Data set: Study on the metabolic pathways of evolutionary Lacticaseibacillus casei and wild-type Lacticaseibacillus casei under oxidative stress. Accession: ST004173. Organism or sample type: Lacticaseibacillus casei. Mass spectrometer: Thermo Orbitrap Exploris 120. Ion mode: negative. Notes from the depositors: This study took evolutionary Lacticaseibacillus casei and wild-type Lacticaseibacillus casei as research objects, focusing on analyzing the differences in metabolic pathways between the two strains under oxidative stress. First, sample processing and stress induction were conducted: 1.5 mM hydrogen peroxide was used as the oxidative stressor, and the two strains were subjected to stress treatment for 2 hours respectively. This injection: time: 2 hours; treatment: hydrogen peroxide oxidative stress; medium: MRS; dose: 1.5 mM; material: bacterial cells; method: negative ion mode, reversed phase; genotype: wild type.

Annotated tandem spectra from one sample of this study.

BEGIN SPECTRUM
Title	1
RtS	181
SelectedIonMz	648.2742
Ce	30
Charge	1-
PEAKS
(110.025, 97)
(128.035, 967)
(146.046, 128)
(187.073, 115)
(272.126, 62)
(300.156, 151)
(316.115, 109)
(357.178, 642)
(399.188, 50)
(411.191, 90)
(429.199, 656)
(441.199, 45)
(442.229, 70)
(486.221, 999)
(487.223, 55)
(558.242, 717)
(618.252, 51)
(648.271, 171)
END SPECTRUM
The ion is C26H42N5O14-. Likely class: Carboxylic acids and derivatives.
Peak assignments: m/z 110.025 C5H4NO2- | m/z 128.035 C5H6NO3- | m/z 146.046 C5H8NO4- | m/z 187.073 C7H11N2O4- | m/z 272.126 C11H18N3O5- | m/z 300.156 C13H22N3O5- | m/z 316.115 C12H18N3O7- | m/z 357.178 C15H25N4O6- | m/z 442.229 C18H36NO11- | m/z 486.221 C20H32N5O9- | m/z 558.242 C23H36N5O11- (loss of C3H6O3) | m/z 648.271 precursor

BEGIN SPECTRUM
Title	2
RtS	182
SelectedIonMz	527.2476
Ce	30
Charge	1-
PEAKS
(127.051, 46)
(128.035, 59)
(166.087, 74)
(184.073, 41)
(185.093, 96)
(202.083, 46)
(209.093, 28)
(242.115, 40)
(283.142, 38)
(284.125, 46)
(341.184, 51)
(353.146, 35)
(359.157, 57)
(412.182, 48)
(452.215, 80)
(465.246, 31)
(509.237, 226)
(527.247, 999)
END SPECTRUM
Ion C22H35N6O9-, likely [M-H]- of C22H36N6O9; structure open. Likely class: Polypeptides.
Peak assignments: m/z 127.051 C5H7N2O2- | m/z 128.035 C5H6NO3- | m/z 166.087 C9H12NO2- | m/z 184.073 C7H10N3O3- | m/z 185.093 C8H13N2O3- | m/z 202.083 C7H12N3O4- | m/z 209.093 C10H13N2O3- | m/z 242.115 C10H16N3O4- | m/z 283.142 C12H19N4O4- | m/z 284.125 C12H18N3O5- | m/z 341.184 C17H27NO6-• | m/z 359.157 C14H23N4O7- | m/z 452.215 C20H30N5O7- (loss of C2H5NO2) | m/z 465.246 C21H33N6O6- (loss of CH2O3) | m/z 509.237 C22H33N6O8- (loss of H2O) | m/z 527.247 precursor

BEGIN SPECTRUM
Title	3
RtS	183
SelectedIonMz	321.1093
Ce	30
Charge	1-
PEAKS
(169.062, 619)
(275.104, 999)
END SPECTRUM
The ion is C15H17N2O6-. Likely class: Carboxylic acids and derivatives.
Peak assignments: m/z 169.062 C7H9N2O3- | m/z 275.104 C14H15N2O4- (loss of CH2O2)

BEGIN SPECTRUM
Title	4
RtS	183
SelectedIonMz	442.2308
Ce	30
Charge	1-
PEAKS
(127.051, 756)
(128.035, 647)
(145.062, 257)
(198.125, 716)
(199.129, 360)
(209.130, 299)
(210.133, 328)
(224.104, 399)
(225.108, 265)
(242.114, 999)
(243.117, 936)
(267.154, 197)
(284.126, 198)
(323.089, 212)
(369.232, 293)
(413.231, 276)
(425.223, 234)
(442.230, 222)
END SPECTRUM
Ion C19H32N5O7-, likely [M-H]- of C19H33N5O7; structure open.
Peak assignments: m/z 127.051 C5H7N2O2- | m/z 128.035 C5H6NO3- | m/z 145.062 C5H9N2O3- | m/z 198.125 C9H16N3O2- | m/z 209.130 C11H17N2O2- | m/z 224.104 C10H14N3O3- | m/z 242.114 C10H16N3O4- | m/z 284.126 C12H18N3O5- | m/z 442.230 precursor

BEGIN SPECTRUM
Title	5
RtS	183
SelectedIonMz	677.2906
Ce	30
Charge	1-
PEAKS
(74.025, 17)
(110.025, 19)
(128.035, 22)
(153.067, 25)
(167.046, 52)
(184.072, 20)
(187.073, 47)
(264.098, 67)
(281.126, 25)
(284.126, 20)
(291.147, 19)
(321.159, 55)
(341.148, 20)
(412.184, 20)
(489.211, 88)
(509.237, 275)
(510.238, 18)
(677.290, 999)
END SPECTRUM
Ion C29H41N8O11-, likely [M-H]- of C29H42N8O11; structure open. Likely class: Polypeptides.
Peak assignments: m/z 74.025 C2H4NO2- | m/z 110.025 C5H4NO2- | m/z 128.035 C5H6NO3- | m/z 153.067 C7H9N2O2- | m/z 167.046 C7H7N2O3- | m/z 184.072 C7H10N3O3- | m/z 264.098 C12H14N3O4- | m/z 281.126 C12H17N4O4- | m/z 291.147 C14H19N4O3- | m/z 321.159 C16H17N8- | m/z 341.148 C15H17N8O2- | m/z 412.184 C17H26N5O7- | m/z 489.211 C22H29N6O7- | m/z 509.237 C22H33N6O8- | m/z 677.290 precursor

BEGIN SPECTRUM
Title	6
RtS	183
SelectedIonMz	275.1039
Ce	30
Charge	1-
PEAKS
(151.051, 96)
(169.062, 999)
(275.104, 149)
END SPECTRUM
The ion is C14H15N2O4-. Likely class: Carboxylic acids and derivatives.
Peak assignments: m/z 151.051 C7H7N2O2- | m/z 169.062 C7H9N2O3- | m/z 275.104 precursor

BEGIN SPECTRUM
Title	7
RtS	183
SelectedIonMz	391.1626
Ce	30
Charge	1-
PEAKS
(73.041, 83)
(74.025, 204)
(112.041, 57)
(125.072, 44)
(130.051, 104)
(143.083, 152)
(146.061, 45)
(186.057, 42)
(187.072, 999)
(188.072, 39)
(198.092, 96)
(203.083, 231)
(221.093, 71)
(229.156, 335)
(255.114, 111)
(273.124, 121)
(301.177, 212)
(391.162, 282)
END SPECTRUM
The ion is C18H23N4O6-. Likely class: Carboxylic acids and derivatives.
Peak assignments: m/z 73.041 C2H5N2O- | m/z 74.025 C2H4NO2- | m/z 112.041 C5H6NO2- | m/z 125.072 C6H9N2O- | m/z 130.051 C5H8NO3- | m/z 143.083 C6H11N2O2- | m/z 146.061 C9H8NO- | m/z 186.057 C11H8NO2- | m/z 187.072 C7H11N2O4- | m/z 198.092 C13H12NO- | m/z 203.083 C11H11N2O2- | m/z 221.093 C11H13N2O3- | m/z 255.114 C15H15N2O2- | m/z 273.124 C15H17N2O3- | m/z 391.162 precursor

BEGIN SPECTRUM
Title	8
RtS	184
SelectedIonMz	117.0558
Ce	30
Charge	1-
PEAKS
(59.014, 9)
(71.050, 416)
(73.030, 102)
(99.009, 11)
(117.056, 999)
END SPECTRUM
The ion is C5H9O3-.
Peak assignments: m/z 71.050 C4H7O- (loss of CH2O2) | m/z 73.030 C3H5O2- (loss of C2H4O) | m/z 117.056 precursor

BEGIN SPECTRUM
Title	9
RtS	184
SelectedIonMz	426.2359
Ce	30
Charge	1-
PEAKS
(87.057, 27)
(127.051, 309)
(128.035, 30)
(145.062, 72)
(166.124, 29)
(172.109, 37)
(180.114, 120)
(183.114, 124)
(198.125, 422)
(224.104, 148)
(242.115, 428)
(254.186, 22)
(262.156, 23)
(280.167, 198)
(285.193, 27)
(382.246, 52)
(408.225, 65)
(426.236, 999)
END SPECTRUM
Ion C19H32N5O6-, likely [M-H]- of C19H33N5O6; structure open. Likely class: Polypeptides.
Peak assignments: m/z 87.057 C3H7N2O- | m/z 127.051 C5H7N2O2- | m/z 128.035 C5H6NO3- | m/z 145.062 C5H9N2O3- | m/z 166.124 C10H16NO- | m/z 172.109 C7H14N3O2- | m/z 180.114 C9H14N3O- | m/z 183.114 C9H15N2O2- | m/z 198.125 C9H16N3O2- | m/z 224.104 C10H14N3O3- | m/z 242.115 C10H16N3O4- | m/z 262.156 C14H20N3O2- | m/z 280.167 C14H22N3O3- | m/z 285.193 C13H25N4O3- | m/z 382.246 C18H32N5O4- (loss of CO2) | m/z 408.225 C19H30N5O5- (loss of H2O) | m/z 426.236 precursor

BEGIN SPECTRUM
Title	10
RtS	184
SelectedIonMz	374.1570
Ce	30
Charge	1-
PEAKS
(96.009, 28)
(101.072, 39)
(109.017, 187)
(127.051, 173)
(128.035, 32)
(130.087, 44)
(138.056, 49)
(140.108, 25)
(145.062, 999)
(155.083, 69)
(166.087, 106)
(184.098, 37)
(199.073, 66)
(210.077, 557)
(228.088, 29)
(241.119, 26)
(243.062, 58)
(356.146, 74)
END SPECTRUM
Ion C15H24N3O8-, likely [M-H]- of C15H25N3O8; structure open. Likely class: Polypeptides.
Peak assignments: m/z 109.017 C5H3NO2-• | m/z 127.051 C5H7N2O2- | m/z 130.087 C6H12NO2- | m/z 138.056 C7H8NO2- | m/z 145.062 C5H9N2O3- | m/z 155.083 C7H11N2O2- | m/z 166.087 C9H12NO2- | m/z 199.073 C8H11N2O4- | m/z 210.077 C10H12NO4- | m/z 243.062 C9H11N2O6- | m/z 356.146 C15H22N3O7- (loss of H2O)
Possible structures for C15H25N3O8 [M-H]- (probability): Glu-Asp-Ile, CCC(C)C(NC(=O)C(CC(=O)O)NC(=O)C(N)CCC(=O)O)C(=O)O 18% | Glu-Asp-Leu, CC(C)CC(NC(=O)C(CC(=O)O)NC(=O)C(N)CCC(=O)O)C(=O)O 9% | none of these 73%

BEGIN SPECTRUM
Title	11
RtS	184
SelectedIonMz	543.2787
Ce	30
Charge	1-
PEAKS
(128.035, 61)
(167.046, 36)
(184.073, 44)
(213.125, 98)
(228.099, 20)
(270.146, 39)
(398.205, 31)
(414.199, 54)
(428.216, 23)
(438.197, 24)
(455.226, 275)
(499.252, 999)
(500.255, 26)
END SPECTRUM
Ion C23H39N6O9-, likely [M-H]- of C23H40N6O9; structure open. Likely class: Carboxylic acids and derivatives.
Peak assignments: m/z 128.035 C5H6NO3- | m/z 184.073 C7H10N3O3- | m/z 213.125 C10H17N2O3- | m/z 414.199 C17H28N5O7- | m/z 455.226 C19H31N6O7- (loss of C4H8O2) | m/z 499.252 C21H35N6O8- (loss of C2H4O)
Possible structures for C23H40N6O9 [M-H]- (probability): CC(C)C(NC(=O)C1CCCN1C(=O)C(NC(=O)C(CCC(N)=O)NC(=O)C(N)C(C)O)C(C)O)C(=O)O (in silico) 15% | none of these 85%

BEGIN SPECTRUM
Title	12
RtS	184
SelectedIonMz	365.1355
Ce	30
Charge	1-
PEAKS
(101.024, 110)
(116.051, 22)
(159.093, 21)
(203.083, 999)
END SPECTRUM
Ion C17H21N2O7-, likely [M-H]- of C17H22N2O7; structure open. Likely class: Carboxylic acids and derivatives.
Peak assignments: m/z 101.024 C4H5O3- | m/z 203.083 C11H11N2O2-
Possible structures for C17H22N2O7 [M-H]- (probability): 1-beta-D-Glucopyranosyl-L-tryptophan, NC(Cc1cn(C2OC(CO)C(O)C(O)C2O)c2ccccc12)C(=O)O 7% | N-(1-Deoxy-1-fructosyl)tryptophan, O=C(O)C(Cc1c[nH]c2ccccc12)NCC1(O)OC(CO)C(O)C1O 5% | NC(Cc1c[nH]c2ccccc12)C(=O)OCC1OC(O)C(O)C(O)C1O 5% | NC(Cc1c[nH]c2ccccc12)C(=O)OCC1OC(O)(CO)C(O)C1O 3% | NC(Cc1c[nH]c2ccccc12)C(=O)OC1C(O)OC(CO)C(O)C1O 3% | none of these 77%

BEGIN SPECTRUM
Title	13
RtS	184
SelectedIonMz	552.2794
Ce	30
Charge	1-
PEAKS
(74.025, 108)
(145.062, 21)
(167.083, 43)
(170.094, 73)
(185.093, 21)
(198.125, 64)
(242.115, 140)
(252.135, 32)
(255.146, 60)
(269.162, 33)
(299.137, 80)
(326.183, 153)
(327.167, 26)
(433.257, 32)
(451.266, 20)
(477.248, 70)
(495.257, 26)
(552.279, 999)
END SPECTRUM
Ion C24H38N7O8-, likely [M-H]- of C24H39N7O8; structure open. Likely class: Polypeptides.
Peak assignments: m/z 74.025 C2H4NO2- | m/z 145.062 C5H9N2O3- | m/z 167.083 C8H11N2O2- | m/z 170.094 C7H12N3O2- | m/z 185.093 C8H13N2O3- | m/z 198.125 C9H16N3O2- | m/z 242.115 C10H16N3O4- | m/z 252.135 C12H18N3O3- | m/z 269.162 C12H21N4O3- | m/z 299.137 C12H19N4O5- | m/z 326.183 C14H24N5O4- | m/z 327.167 C14H23N4O5- | m/z 495.257 C22H35N6O7- (loss of C2H3NO) | m/z 552.279 precursor
Possible structures for C24H39N7O8 [M-H]- (probability): CC(NC(=O)C1CCCN1C(=O)CNC(=O)C(NC(=O)C1CCCN1C(=O)CN)C(C)C)C(=O)NCC(=O)O (in silico) 21% | none of these 79%

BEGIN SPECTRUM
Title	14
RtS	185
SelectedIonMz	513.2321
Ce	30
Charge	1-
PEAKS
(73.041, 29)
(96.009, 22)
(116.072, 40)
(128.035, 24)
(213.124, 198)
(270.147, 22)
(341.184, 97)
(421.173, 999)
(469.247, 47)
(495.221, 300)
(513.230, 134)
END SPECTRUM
Ion C21H33N6O9-, likely [M-H]- of C21H34N6O9; structure open. Likely class: Polypeptides.
Peak assignments: m/z 116.072 C5H10NO2- | m/z 213.124 C10H17N2O3- | m/z 341.184 C15H25N4O5- | m/z 421.173 C19H25N4O7- (loss of C2H8N2O2) | m/z 495.221 C21H31N6O8- (loss of H2O) | m/z 513.230 precursor

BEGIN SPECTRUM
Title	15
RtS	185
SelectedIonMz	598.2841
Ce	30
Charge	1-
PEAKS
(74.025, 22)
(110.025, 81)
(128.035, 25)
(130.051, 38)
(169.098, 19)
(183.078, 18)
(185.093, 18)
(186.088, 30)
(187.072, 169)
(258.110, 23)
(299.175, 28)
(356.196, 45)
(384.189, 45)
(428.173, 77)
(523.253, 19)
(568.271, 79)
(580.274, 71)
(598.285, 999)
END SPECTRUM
The ion is C25H40N7O10-. Likely class: Polypeptides. This ion alone may not settle the call.
Peak assignments: m/z 74.025 C2H4NO2- | m/z 110.025 C5H4NO2- | m/z 128.035 C5H6NO3- | m/z 130.051 C5H8NO3- | m/z 169.098 C8H13N2O2- | m/z 183.078 C8H11N2O3- | m/z 185.093 C8H13N2O3- | m/z 186.088 C7H12N3O3- | m/z 187.072 C7H11N2O4- | m/z 258.110 C10H16N3O5- | m/z 299.175 C16H21N5O-• | m/z 384.189 C16H26N5O6- | m/z 523.253 C23H35N6O8- (loss of C2H5NO2) | m/z 580.274 C25H38N7O9- (loss of H2O) | m/z 598.285 precursor

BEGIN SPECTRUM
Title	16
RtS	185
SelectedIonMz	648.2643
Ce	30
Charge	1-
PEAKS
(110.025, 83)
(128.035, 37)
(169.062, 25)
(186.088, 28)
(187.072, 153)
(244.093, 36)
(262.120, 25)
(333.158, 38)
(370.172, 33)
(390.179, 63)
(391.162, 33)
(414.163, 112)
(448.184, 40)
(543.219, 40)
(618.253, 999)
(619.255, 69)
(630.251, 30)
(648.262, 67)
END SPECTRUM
Ion C28H38N7O11-, likely [M-H]- of C28H39N7O11; structure open.
Peak assignments: m/z 110.025 C5H4NO2- | m/z 187.072 C7H11N2O4- | m/z 390.179 C18H24N5O5- | m/z 414.163 C16H24N5O8- | m/z 618.253 C27H36N7O10- (loss of CH2O) | m/z 648.262 precursor

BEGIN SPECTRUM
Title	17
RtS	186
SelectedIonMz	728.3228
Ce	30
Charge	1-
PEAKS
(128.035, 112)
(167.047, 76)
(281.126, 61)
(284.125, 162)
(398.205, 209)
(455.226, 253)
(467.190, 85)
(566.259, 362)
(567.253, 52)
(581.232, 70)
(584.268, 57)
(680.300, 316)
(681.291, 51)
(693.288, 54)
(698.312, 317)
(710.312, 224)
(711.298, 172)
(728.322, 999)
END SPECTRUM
Ion C29H46N9O13-, likely [M-H]- of C29H47N9O13; structure open.
Peak assignments: m/z 128.035 C5H6NO3- | m/z 167.047 C7H7N2O3- | m/z 284.125 C12H18N3O5- | m/z 467.190 C19H27N6O8- | m/z 566.259 C24H36N7O9- | m/z 581.232 C23H33N8O10- | m/z 584.268 C24H38N7O10- | m/z 680.300 C28H42N9O11- (loss of CH4O2) | m/z 698.312 C28H44N9O12- (loss of CH2O) | m/z 710.312 C29H44N9O12- (loss of H2O) | m/z 711.298 C29H43N8O13- (loss of NH3) | m/z 728.322 precursor

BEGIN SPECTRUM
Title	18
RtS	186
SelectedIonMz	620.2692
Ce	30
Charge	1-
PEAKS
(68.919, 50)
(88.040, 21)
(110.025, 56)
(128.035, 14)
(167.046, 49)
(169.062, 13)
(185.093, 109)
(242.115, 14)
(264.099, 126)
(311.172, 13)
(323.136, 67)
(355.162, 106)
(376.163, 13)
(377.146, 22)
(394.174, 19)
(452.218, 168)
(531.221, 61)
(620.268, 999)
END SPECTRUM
Ion C27H38N7O10-, likely [M-H]- of C27H39N7O10; structure open. Likely class: Polypeptides.
Peak assignments: m/z 88.040 C3H6NO2- | m/z 110.025 C5H4NO2- | m/z 128.035 C5H6NO3- | m/z 167.046 C7H7N2O3- | m/z 169.062 C7H9N2O3- | m/z 185.093 C8H13N2O3- | m/z 242.115 C10H16N3O4- | m/z 264.099 C12H14N3O4- | m/z 311.172 C14H23N4O4- | m/z 323.136 C14H19N4O5- | m/z 355.162 C15H23N4O6- | m/z 376.163 C17H22N5O5- | m/z 394.174 C17H24N5O6- | m/z 452.218 C25H30N3O5- | m/z 531.221 C24H31N6O8- (loss of C3H7NO2) | m/z 620.268 precursor
Possible structures for C27H39N7O10 [M-H]- (probability): CC(NC(=O)C1CCCN1C(=O)CNC(=O)C1CC(O)CN1C(=O)C1CCCN1C(=O)CNC(=O)C1CCC(=O)N1)C(=O)O (in silico) 20% | none of these 80%

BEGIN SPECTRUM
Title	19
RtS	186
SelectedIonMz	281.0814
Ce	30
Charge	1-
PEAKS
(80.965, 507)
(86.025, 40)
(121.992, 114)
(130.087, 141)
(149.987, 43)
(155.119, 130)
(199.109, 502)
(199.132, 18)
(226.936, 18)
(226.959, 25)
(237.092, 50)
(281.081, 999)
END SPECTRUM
Ion C9H17N2O6S-, likely [M-H]- of C9H18N2O6S; structure open. Likely class: Carboxylic acids and derivatives.
Peak assignments: m/z 80.965 HO3S- | m/z 86.025 C3H4NO2- | m/z 121.992 C2H4NO3S- | m/z 130.087 C6H12NO2- | m/z 149.987 C3H4NO4S- | m/z 155.119 C8H15N2O- | m/z 199.109 C9H15N2O3- (loss of H2O3S) | m/z 237.092 C8H17N2O4S- (loss of CO2) | m/z 281.081 precursor
Possible structures for C9H18N2O6S [M-H]- (probability): 2-[(2-amino-3-sulfopropanoyl)amino]-3-methylpentanoic acid, CCC(C)C(NC(=O)C(N)CS(=O)(=O)O)C(=O)O 26% | CC(C)CC(NC(=O)C(N)CS(=O)(=O)O)C(=O)O (in silico) 8% | none of these 66%

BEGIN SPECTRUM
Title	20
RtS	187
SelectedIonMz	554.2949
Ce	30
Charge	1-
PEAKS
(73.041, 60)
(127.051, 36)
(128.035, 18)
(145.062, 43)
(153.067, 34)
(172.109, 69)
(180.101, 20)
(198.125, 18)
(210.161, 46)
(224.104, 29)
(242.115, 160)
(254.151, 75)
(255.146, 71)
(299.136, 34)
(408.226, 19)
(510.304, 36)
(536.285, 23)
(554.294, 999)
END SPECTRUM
The ion is C24H40N7O8-. Likely class: Polypeptides.
Peak assignments: m/z 73.041 C2H5N2O- | m/z 127.051 C5H7N2O2- | m/z 128.035 C5H6NO3- | m/z 145.062 C5H9N2O3- | m/z 153.067 C7H9N2O2- | m/z 172.109 C7H14N3O2- | m/z 198.125 C9H16N3O2- | m/z 210.161 C11H20N3O- | m/z 224.104 C10H14N3O3- | m/z 242.115 C10H16N3O4- | m/z 254.151 C12H20N3O3- | m/z 255.146 C11H19N4O3- | m/z 299.136 C12H19N4O5- | m/z 408.226 C19H30N5O5- | m/z 510.304 C23H40N7O6- (loss of CO2) | m/z 536.285 C24H38N7O7- (loss of H2O) | m/z 554.294 precursor

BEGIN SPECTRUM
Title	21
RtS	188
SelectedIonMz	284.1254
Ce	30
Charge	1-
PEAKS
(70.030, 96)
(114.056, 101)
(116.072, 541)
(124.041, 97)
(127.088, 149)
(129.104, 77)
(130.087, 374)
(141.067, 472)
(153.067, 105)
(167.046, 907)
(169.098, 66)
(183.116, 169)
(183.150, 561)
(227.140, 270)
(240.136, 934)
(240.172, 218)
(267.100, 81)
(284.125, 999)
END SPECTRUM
Ion C12H18N3O5-, likely [M-H]- of C12H19N3O5; structure open. Likely class: Carboxylic acids and derivatives.
Peak assignments: m/z 70.030 C3H4NO- | m/z 114.056 C5H8NO2- | m/z 116.072 C5H10NO2- | m/z 124.041 C6H6NO2- | m/z 127.088 C6H11N2O- | m/z 129.104 C6H13N2O- | m/z 130.087 C6H12NO2- | m/z 141.067 C6H9N2O2- | m/z 153.067 C7H9N2O2- | m/z 167.046 C7H7N2O3- | m/z 169.098 C8H13N2O2- | m/z 240.136 C11H18N3O3- (loss of CO2) | m/z 267.100 C12H15N2O5- (loss of NH3) | m/z 284.125 precursor
Possible structures for C12H19N3O5 [M-H]- (probability): CC(C)C(NC(=O)CNC(=O)C1CCC(=O)N1)C(=O)O (in silico) 17% | none of these 83%

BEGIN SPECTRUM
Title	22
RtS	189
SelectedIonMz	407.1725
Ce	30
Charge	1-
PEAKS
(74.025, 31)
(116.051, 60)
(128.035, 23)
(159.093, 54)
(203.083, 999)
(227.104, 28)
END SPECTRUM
The ion is C22H23N4O4-. Likely class: Carboxylic acids and derivatives.
Peak assignments: m/z 116.051 C8H6N- | m/z 159.093 C10H11N2- | m/z 203.083 C11H11N2O2-

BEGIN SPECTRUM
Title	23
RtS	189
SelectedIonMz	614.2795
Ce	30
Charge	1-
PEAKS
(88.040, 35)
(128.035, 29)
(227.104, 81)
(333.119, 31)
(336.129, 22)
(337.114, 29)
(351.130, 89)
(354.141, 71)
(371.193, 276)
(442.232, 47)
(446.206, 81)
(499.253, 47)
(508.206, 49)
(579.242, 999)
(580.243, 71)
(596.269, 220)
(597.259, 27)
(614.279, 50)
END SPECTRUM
Ion C31H38F2N5O6-; neutral C31H39F2N5O6, RDBE 14; structure open.
Peak assignments: m/z 354.141 C14H20N5O6- | m/z 442.232 C25H30F2N3O2- | m/z 499.253 C27H33F2N4O3- | m/z 508.206 C28H28F2N3O4- | m/z 579.242 C31H33F2N4O5- (loss of H2O + NH3) | m/z 596.269 C31H36F2N5O5- (loss of H2O) | m/z 614.279 precursor

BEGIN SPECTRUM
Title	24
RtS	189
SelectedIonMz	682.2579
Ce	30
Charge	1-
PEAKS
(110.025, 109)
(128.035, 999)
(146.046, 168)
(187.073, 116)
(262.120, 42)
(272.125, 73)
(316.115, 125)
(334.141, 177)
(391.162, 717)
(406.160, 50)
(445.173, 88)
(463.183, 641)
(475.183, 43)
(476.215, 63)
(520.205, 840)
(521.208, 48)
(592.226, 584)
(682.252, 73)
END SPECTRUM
Ion C29H40N5O14-, likely [M-H]- of C29H41N5O14; structure open. Likely class: Carboxylic acids and derivatives.
Peak assignments: m/z 110.025 C5H4NO2- | m/z 128.035 C5H6NO3- | m/z 146.046 C5H8NO4- | m/z 187.073 C7H11N2O4- | m/z 262.120 C13H16N3O3- | m/z 272.125 C11H18N3O5- | m/z 316.115 C12H18N3O7- | m/z 334.141 C16H20N3O5- | m/z 445.173 C21H25N4O7- | m/z 520.205 C23H30N5O9- | m/z 592.226 C26H34N5O11- (loss of C3H6O3) | m/z 682.252 precursor
Possible structures for C29H41N5O14 [M-H]- (probability): O=C(O)CCC(NC(=O)CNC(=O)C1CC(O)CN1C(=O)C(Cc1ccccc1)NC(=O)CNCC(=O)C(O)C(O)C(O)CO)C(=O)O (in silico) 21% | none of these 79%

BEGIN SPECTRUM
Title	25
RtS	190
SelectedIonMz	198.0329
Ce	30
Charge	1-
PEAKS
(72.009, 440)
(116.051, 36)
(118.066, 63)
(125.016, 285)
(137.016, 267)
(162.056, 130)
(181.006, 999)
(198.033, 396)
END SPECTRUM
The ion is C9H9ClNO2-. Likely class: Carboxylic acids and derivatives.
Peak assignments: m/z 72.009 C2H2NO2- | m/z 118.066 C8H8N- (loss of CHClO2) | m/z 125.016 C7H6Cl- (loss of C2H3NO2) | m/z 137.016 C8H6Cl- (loss of CH3NO2) | m/z 162.056 C9H8NO2- (loss of HCl) | m/z 181.006 C9H6ClO2- (loss of NH3) | m/z 198.033 precursor

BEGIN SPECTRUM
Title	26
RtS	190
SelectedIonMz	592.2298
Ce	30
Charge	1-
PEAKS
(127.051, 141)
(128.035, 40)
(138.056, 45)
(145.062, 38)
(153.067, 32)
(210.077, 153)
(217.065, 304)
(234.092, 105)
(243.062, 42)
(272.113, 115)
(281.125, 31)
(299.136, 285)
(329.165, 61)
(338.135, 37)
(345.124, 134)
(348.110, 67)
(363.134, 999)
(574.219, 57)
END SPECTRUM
Ion C23H38N5O11S-, likely [M-H]- of C23H39N5O11S; structure open. Likely class: Polypeptides.
Peak assignments: m/z 127.051 C5H7N2O2- | m/z 128.035 C5H6NO3- | m/z 138.056 C7H8NO2- | m/z 210.077 C10H12NO4- | m/z 243.062 C9H11N2O6- | m/z 272.113 C10H16N4O5-• | m/z 299.136 C12H19N4O5- | m/z 345.124 C13H21N4O5S- | m/z 574.219 C23H36N5O10S- (loss of H2O)

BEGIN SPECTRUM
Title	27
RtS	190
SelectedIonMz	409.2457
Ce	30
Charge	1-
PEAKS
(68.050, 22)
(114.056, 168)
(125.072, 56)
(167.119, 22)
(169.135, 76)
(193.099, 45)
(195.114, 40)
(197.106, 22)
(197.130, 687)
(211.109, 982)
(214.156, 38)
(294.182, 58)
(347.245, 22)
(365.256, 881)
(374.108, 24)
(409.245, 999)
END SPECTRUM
The ion is C20H33N4O5-. Likely class: Polypeptides.
Peak assignments: m/z 114.056 C5H8NO2- | m/z 125.072 C6H9N2O- | m/z 169.135 C9H17N2O- | m/z 193.099 C10H13N2O2- | m/z 195.114 C10H15N2O2- | m/z 197.130 C10H17N2O2- | m/z 211.109 C10H15N2O3- | m/z 294.182 C15H24N3O3- | m/z 365.256 C19H33N4O3- (loss of CO2) | m/z 409.245 precursor

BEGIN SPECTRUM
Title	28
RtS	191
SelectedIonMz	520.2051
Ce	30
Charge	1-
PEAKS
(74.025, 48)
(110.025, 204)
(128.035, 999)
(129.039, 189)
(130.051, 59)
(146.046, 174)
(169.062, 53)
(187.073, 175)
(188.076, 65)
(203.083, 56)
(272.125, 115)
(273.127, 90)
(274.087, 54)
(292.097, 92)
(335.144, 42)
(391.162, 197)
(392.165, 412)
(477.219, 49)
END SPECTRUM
Ion C23H30N5O9-, likely [M-H]- of C23H31N5O9; structure open. Likely class: Carboxylic acids and derivatives.
Peak assignments: m/z 74.025 C2H4NO2- | m/z 110.025 C5H4NO2- | m/z 128.035 C5H6NO3- | m/z 130.051 C5H8NO3- | m/z 146.046 C5H8NO4- | m/z 169.062 C7H9N2O3- | m/z 187.073 C7H11N2O4- | m/z 203.083 C11H11N2O2- | m/z 272.125 C11H18N3O5- | m/z 274.087 C18H12NO2- | m/z 292.097 C18H14NO3- | m/z 391.162 C18H23N4O6-
Possible structures for C23H31N5O9 [M-H]- (probability): NCC(=O)NC(Cc1ccccc1)C(=O)N1CC(O)CC1C(=O)NCC(=O)NC(CCC(=O)O)C(=O)O (in silico) 12% | none of these 88%

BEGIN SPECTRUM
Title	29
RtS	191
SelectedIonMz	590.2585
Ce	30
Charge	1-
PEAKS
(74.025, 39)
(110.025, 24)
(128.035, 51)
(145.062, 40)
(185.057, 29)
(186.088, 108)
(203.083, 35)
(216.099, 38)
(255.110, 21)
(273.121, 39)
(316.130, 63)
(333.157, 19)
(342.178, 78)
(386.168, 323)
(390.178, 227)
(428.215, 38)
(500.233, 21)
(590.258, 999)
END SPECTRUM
Ion C26H36N7O9-, likely [M-H]- of C26H37N7O9; structure open.
Peak assignments: m/z 74.025 C2H4NO2- | m/z 110.025 C5H4NO2- | m/z 128.035 C5H6NO3- | m/z 145.062 C5H9N2O3- | m/z 185.057 C7H9N2O4- | m/z 186.088 C7H12N3O3- | m/z 203.083 C11H11N2O2- | m/z 216.099 C8H14N3O4- | m/z 255.110 C10H15N4O4- | m/z 273.121 C10H17N4O5- | m/z 316.130 C16H18N3O4- | m/z 333.157 C16H21N4O4- | m/z 342.178 C14H24N5O5- | m/z 386.168 C15H24N5O7- | m/z 428.215 C18H30N5O7- | m/z 590.258 precursor
